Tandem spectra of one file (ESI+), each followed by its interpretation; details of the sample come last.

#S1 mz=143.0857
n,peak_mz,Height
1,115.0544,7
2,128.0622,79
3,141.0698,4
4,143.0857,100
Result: Ion formula C11H11+; adduct and structure open. (p = 1.00). RT = 9.1 min.
Fragment ions: 115.0544 C9H7+ (C2H4 lost); 128.0622 C10H8+•; 143.0857 precursor

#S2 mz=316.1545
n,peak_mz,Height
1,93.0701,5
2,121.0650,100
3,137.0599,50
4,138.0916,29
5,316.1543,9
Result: Likely formula C18H21NO4 ([M+H]+, ion C18H22NO4+). Class: Phenols. (p = 0.99). RT = 9.2 min.
Fragment ions: 93.0701 C7H9+; 121.0650 C8H9O+; 137.0599 C8H9O2+; 138.0916 C8H12NO+; 316.1543 precursor
Possible structures for C18H21NO4 [M+H]+ (probability): n-dihydroferuloyltyramine, COc1cc(CCC(=O)NCCc2ccc(O)cc2)ccc1O: 0.46; other: 0.54

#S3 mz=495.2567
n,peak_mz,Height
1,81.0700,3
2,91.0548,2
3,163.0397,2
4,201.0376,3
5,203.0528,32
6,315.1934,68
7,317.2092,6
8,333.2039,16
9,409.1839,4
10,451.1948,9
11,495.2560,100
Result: Likely formula C24H40O9 ([M+Na]+, ion C24H40NaO9+). (p = 0.94). RT = 9.3 min.
Fragment ions: 201.0376 C6H10NaO6+; 203.0528 C6H12NaO6+; 315.1934 C18H28NaO3+; 317.2092 C18H30NaO3+; 333.2039 C18H30NaO4+; 409.1839 C19H30NaO8+ (C5H10O lost); 451.1948 C21H32NaO9+ (C3H8 lost); 495.2560 precursor

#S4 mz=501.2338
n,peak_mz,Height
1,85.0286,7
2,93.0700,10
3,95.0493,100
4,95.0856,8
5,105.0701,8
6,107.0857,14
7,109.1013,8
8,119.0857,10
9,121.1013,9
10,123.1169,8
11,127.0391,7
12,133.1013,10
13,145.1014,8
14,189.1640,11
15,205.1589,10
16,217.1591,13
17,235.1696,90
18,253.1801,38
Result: Likely formula C24H36O11 ([M+H]+, ion C24H37O11+). (p = 0.94). RT = 9.2 min.
Fragment ions: 85.0286 C4H5O2+; 93.0700 C7H9+; 95.0493 C6H7O+; 95.0856 C7H11+; 105.0701 C8H9+; 107.0857 C8H11+; 109.1013 C8H13+; 119.0857 C9H11+; 121.1013 C9H13+; 123.1169 C9H15+; 127.0391 C6H7O3+; 133.1013 C10H13+; 145.1014 C11H13+; 189.1640 C14H21+; 205.1589 C14H21O+; 217.1591 C15H21O+; 235.1696 C15H23O2+; 253.1801 C15H25O3+

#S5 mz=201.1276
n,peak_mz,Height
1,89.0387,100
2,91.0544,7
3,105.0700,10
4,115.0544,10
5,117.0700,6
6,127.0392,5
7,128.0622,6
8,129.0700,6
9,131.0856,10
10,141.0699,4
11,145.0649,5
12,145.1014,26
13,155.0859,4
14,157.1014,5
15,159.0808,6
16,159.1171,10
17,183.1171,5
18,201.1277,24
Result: Ion formula C14H17O+; adduct and structure open. (p = 1.00). RT = 9.2 min.
Fragment ions: 89.0387 C7H5+; 91.0544 C7H7+; 105.0700 C8H9+ (C6H8O lost); 115.0544 C9H7+ (C5H10O lost); 117.0700 C9H9+ (C5H8O lost); 129.0700 C10H9+ (C4H8O lost); 131.0856 C10H11+ (C4H6O lost); 141.0699 C11H9+ (C3H8O lost); 145.0649 C10H9O+ (C4H8 lost); 145.1014 C11H13+ (C3H4O lost); 155.0859 C12H11+ (C2H6O lost); 157.1014 C12H13+ (C2H4O lost); 159.0808 C11H11O+ (C3H6 lost); 159.1171 C12H15+ (C2H2O lost); 183.1171 C14H15+ (H2O lost); 201.1277 precursor
Possible structures for C14H18O2 [M+H-H2O]+ (probability): tetradeca-4,12-dien-8,10-diyne-1,7-diol, CC=CC#CC#CC(O)CC=CCCCO: 0.11; other: 0.89

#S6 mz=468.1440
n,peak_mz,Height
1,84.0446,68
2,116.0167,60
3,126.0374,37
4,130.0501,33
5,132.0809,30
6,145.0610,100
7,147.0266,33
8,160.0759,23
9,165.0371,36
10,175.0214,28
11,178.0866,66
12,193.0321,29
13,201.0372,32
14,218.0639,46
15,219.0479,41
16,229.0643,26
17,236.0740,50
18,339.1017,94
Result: Likely formula C20H25N3O8S ([M+H]+, ion C20H26N3O8S+). Class: Carboxylic acids and derivatives. (p = 0.97). RT = 9.2 min.
Fragment ions: 84.0446 C4H6NO+; 116.0167 C4H6NOS+; 126.0374 C6H8NS+; 130.0501 C5H8NO3+; 132.0809 C9H10N+; 145.0610 C5H9N2O3+; 147.0266 C9H7S+; 160.0759 C10H10NO+; 165.0371 C9H9OS+; 175.0214 C10H7OS+; 178.0866 C10H12NO2+; 193.0321 C10H9O2S+; 201.0372 C12H9OS+; 218.0639 C12H12NOS+; 219.0479 C12H11O2S+; 236.0740 C12H14NO2S+; 339.1017 C15H19N2O5S+

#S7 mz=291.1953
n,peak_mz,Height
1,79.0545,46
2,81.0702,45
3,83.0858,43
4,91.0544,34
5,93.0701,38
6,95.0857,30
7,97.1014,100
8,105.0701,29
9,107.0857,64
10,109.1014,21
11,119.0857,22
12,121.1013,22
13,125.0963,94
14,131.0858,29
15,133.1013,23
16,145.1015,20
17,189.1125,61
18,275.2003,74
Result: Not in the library, but it fragments like FA 18:4;O offset by -2.0157 = -H2. Ion C18H27O3+, neutral C18H26O3. The formula is firmer than the structure. RT = 9.2 min.
Fragment ions: 79.0545 C6H7+; 81.0702 C6H9+; 83.0858 C6H11+; 91.0544 C7H7+; 93.0701 C7H9+; 95.0857 C7H11+; 97.1014 C7H13+; 105.0701 C8H9+; 107.0857 C8H11+; 109.1014 C8H13+; 119.0857 C9H11+; 121.1013 C9H13+; 125.0963 C8H13O+; 131.0858 C10H11+; 133.1013 C10H13+; 145.1015 C11H13+

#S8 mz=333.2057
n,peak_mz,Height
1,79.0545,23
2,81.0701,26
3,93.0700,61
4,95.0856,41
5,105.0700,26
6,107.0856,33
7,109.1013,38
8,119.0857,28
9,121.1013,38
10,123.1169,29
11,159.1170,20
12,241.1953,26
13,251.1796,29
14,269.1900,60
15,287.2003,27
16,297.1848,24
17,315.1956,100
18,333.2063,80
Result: Likely formula C20H28O4 ([M+H]+, ion C20H29O4+). (p = 0.70). RT = 9.1 min.
Fragment ions: 79.0545 C6H7+; 81.0701 C6H9+; 93.0700 C7H9+; 95.0856 C7H11+; 105.0700 C8H9+; 107.0856 C8H11+; 109.1013 C8H13+; 119.0857 C9H11+; 121.1013 C9H13+; 123.1169 C9H15+; 159.1170 C12H15+; 241.1953 C18H25+ (C2H4O4 lost); 251.1796 C19H23+ (CH6O4 lost); 269.1900 C19H25O+ (CH2O2 + H2O lost); 287.2003 C19H27O2+ (CH2O2 lost); 297.1848 C20H25O2+ (2 H2O lost); 315.1956 C20H27O3+ (H2O lost); 333.2063 precursor
Possible structures for C20H28O4 [M+H]+ (probability): CC(C)(O)c1ccc2c(c1)C(O)CC1C(C)(C(=O)O)CCCC21C: 0.07; CC12CCC3C4(C)CCCC5(C)C(=O)OC(C54)C(O)C3(CC1=O)C2: 0.04; C=C1C(=O)C23CCC4C(C)(C(=O)O)CCCC4(C)C2C(O)CC1C3: 0.03; 7beta,12alpha-Dihydroxykaurenolide, C=C1CC23CC1C(O)CC2C1(C)CCCC2(C)C(=O)OC(C21)C3O: 0.03; other: 0.83

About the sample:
Sample origin: Solanum lycopersicum
Instrument: Q Exactive
Study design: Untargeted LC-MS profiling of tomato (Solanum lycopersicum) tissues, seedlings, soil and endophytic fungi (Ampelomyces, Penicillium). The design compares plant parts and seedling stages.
Run details: material: Skin; method: Scherzo column, positive ESI, Q Exactive; extract: methanol-water (1:1)
Dataset: Tomato Endophyte Positive Mode
